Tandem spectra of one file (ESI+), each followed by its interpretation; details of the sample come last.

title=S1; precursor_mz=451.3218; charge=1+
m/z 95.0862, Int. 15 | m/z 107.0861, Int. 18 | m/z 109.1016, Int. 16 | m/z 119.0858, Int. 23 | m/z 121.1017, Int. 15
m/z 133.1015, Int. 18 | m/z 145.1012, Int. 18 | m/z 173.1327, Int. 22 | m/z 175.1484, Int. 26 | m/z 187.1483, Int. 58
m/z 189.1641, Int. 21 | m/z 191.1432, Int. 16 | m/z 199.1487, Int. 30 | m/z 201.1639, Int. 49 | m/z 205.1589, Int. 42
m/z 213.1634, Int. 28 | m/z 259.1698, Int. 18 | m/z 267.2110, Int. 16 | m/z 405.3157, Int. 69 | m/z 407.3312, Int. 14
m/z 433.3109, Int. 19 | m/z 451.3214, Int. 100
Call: Composition C30H43O3+; not identified further. Class: Prenol lipids. Confidence 1.00. Retention time: 294 s.

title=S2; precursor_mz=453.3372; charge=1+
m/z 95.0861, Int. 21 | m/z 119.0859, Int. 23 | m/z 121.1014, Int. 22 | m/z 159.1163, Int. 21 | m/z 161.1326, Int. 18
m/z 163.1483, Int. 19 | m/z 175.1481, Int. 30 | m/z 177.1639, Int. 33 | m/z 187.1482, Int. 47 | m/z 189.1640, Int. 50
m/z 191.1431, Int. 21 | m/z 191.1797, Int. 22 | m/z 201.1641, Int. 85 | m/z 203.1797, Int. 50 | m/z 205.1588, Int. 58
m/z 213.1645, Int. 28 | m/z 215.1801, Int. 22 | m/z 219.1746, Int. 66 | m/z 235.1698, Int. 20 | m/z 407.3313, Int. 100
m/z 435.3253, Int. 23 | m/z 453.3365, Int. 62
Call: Composition C30H45O3+; not identified further. Class: Prenol lipids. Confidence 1.00. Retention time: 350 s.

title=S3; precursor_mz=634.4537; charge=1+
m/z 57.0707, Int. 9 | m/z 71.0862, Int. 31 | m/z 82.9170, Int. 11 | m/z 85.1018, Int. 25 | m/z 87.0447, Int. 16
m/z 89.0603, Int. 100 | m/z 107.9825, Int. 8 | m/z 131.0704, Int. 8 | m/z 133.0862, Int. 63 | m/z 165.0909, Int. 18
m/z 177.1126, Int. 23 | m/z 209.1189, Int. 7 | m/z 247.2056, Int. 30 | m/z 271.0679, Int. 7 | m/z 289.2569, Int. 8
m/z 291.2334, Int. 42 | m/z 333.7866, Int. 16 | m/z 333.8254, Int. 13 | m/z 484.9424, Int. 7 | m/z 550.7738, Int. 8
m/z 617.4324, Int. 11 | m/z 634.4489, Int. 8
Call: [M+NH4]+ of C33H60O10. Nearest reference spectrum Nonoxynol-9, CCCCCCCCCc1ccc(OCCOCCOCCOCCOCCOCCOCCOCCOCCO)cc1; the fit is partial, so an isomer is as likely. Belongs to Benzenoids / Phenol ethers. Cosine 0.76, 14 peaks. Retention time: 397 s.

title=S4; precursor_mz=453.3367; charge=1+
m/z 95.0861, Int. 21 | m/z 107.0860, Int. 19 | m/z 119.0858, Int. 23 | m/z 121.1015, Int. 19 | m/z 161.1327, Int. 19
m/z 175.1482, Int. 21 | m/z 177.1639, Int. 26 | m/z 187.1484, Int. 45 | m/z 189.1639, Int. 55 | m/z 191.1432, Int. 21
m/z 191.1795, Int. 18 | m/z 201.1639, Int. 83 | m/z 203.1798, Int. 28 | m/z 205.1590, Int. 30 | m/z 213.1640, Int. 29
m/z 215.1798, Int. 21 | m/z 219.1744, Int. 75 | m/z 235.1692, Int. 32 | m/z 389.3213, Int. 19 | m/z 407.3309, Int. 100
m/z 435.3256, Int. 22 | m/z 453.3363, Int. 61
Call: Composition C30H45O3+; not identified further. Class: Prenol lipids. Confidence 1.00. Retention time: 446 s.

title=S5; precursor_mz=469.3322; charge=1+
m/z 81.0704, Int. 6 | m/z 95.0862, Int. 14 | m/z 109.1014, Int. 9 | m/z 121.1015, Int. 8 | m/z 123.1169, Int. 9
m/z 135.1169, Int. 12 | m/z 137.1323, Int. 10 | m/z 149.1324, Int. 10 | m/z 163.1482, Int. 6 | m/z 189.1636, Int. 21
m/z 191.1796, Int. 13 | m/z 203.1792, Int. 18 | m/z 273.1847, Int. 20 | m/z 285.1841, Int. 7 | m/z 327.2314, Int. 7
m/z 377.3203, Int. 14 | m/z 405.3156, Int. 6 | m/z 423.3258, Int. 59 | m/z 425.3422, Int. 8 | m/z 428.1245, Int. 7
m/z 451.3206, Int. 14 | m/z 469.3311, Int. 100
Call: Composition C30H45O4+; not identified further. Confidence 1.00. Retention time: 457 s.

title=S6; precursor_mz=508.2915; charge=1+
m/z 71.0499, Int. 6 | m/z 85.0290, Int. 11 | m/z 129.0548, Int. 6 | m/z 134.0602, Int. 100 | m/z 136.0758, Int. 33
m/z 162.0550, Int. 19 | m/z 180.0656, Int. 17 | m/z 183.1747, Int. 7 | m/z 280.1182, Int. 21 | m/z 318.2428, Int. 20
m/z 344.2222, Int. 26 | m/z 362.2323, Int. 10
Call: C27H42NO8+; most likely C27H41NO8 as [M+H]+. No structure assigned. Confidence 0.93. Retention time: 463 s.
Candidates for C27H41NO8 [M+H]+, with the chance of each: CCCCCCCCCCCC(=O)NC(=Cc1ccc(OC2OC(C)C(O)C(O)C2O)cc1)C(=O)O (in silico) 19%; other 81%

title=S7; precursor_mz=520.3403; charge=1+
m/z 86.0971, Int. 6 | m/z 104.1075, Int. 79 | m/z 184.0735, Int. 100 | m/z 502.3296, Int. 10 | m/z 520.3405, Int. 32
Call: Lipid: LPC 18:2 (C26H50NO7P, [M+H]+). Retention time: 473 s.

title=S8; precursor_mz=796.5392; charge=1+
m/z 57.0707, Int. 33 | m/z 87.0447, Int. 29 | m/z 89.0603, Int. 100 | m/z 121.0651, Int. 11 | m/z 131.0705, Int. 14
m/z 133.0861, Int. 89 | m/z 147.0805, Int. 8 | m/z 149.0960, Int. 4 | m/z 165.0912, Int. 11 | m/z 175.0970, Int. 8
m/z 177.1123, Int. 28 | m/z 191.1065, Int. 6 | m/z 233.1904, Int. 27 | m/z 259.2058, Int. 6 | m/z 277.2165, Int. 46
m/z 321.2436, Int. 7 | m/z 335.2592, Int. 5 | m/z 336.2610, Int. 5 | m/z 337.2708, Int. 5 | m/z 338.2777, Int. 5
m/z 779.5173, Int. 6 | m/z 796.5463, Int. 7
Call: C40H78NO14+; most likely C40H74O14 as [M+NH4]+. No structure assigned. Class: Benzene and substituted derivatives. Confidence 0.98. Retention time: 485 s.
Candidates for C40H74O14 [M+NH4]+, with the chance of each: Triton X-100.13, CC(C)(C)CC(C)(C)c1ccc(OCCOCCOCCOCCOCCOCCOCCOCCOCCOCCOCCOCCOCCO)cc1 48%; CCCCCCCCc1ccc(OCCOCCOCCOCCOCCOCCOCCOCCOCCOCCOCCOCCOCCO)cc1 15%; other 37%

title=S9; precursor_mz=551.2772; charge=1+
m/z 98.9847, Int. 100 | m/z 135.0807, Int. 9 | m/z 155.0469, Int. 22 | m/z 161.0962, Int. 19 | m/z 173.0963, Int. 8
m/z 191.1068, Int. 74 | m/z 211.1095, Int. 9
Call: Composition C29H44O8P+; not identified further. Confidence 0.91. Retention time: 486 s.

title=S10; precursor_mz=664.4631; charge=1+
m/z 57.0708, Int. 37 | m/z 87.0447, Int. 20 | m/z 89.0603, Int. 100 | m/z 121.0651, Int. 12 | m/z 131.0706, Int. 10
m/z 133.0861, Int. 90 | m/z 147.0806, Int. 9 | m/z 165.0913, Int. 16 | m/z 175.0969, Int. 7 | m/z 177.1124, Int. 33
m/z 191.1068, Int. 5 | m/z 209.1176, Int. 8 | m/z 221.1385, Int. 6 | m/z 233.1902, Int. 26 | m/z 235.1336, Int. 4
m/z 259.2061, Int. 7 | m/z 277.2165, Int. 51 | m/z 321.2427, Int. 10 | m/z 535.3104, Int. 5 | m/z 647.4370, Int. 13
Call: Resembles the [M+NH4]+ spectrum of Nonoxynol-9 (CCCCCCCCCc1ccc(OCCOCCOCCOCCOCCOCCOCCOCCOCCO)cc1, m/z 634.4525); the precursor differs by +CH2O. That gives C34H62O11 ([M+NH4]+). The link is tentative. Retention time: 488 s.

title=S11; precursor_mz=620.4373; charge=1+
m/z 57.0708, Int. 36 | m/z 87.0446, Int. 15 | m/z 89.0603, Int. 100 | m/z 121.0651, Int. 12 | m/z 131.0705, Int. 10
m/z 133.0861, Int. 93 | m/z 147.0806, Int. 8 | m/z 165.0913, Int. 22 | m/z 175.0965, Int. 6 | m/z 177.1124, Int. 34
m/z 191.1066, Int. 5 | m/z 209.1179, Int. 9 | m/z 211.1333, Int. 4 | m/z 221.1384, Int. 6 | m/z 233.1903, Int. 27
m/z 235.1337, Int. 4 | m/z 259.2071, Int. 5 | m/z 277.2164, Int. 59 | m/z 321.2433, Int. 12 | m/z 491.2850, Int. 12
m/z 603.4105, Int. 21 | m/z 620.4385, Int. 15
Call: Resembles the [M+NH4]+ spectrum of Nonoxynol-9 (CCCCCCCCCc1ccc(OCCOCCOCCOCCOCCOCCOCCOCCOCCO)cc1, m/z 634.4525); the precursor differs by -CH2. So [M+NH4]+ of C32H58O10. Likely change: one CH2 fewer (demethylated form or lower homolog). Treat the relationship as a lead only. Retention time: 490 s.

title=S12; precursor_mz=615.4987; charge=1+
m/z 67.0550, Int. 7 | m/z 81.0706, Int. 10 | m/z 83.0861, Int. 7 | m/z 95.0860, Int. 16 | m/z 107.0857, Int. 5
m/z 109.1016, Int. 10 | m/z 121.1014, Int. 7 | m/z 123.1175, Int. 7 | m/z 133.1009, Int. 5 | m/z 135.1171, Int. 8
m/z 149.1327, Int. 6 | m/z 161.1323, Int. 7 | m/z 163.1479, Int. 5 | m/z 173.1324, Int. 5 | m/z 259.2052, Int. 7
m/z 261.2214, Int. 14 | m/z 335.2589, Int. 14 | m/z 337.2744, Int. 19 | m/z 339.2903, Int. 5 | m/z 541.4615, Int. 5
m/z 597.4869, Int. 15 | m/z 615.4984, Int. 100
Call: Composition C39H67O5+; not identified further. Class: Glycerolipids. Confidence 0.99. Retention time: 499 s.

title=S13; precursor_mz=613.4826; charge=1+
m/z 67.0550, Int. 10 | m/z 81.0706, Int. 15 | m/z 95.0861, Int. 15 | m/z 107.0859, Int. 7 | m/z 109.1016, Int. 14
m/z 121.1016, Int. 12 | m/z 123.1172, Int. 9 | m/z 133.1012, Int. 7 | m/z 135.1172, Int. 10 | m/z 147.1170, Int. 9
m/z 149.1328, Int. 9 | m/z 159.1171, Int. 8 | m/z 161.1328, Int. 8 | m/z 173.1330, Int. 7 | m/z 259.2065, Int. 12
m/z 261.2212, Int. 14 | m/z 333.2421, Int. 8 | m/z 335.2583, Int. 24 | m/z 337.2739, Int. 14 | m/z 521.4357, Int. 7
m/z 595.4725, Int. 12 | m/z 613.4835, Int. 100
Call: C39H65O5+; most likely C39H64O5 as [M+H]+. No structure assigned. Class: Glycerolipids. Confidence 0.98. Retention time: 502 s.

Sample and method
Organism or sample type: Melaleuca alternifolia
Instrument: Orbitrap Fusion
Setting: botanical garden, adult live plants
Material: stem
Dataset: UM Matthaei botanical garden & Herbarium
